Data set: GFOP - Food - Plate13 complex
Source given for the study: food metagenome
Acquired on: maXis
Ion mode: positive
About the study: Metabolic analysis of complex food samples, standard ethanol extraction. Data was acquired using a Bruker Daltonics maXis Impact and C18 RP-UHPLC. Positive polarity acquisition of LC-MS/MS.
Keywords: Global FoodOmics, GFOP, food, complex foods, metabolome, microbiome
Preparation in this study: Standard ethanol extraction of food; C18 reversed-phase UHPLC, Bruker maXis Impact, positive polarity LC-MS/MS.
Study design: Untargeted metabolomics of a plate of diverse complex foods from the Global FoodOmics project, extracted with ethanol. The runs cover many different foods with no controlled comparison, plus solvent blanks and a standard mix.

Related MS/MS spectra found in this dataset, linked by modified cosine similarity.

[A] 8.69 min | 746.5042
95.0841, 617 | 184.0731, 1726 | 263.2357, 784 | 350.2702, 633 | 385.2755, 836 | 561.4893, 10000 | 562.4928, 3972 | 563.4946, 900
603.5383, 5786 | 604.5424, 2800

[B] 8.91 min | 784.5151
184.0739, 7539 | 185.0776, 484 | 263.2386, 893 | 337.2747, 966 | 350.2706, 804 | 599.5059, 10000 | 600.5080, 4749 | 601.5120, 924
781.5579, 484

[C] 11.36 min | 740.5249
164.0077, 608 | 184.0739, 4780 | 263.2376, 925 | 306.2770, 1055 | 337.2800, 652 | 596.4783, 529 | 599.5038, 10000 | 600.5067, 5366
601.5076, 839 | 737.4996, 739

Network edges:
B vs C: delta m/z 43.9902, +CO2
B vs A: delta m/z 38.0109, +C3H2

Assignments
B: C42H75NO10P+; most likely C42H74NO10P as [M+H]+. No structure assigned. Class: Glycerophospholipids.
C: Fragments: 599.5038 C39H67O4+, 184.0739 C5H15NO4P+. The ion is C41H75NO8P+. Class: Glycerophospholipids.
A: Assigned ions: 561.4893 C36H65O4+, 184.0731 C5H15NO4P+. C39H73NO10P+; most likely C39H72NO10P as [M+H]+. No structure assigned. Class: Glycerophospholipids.
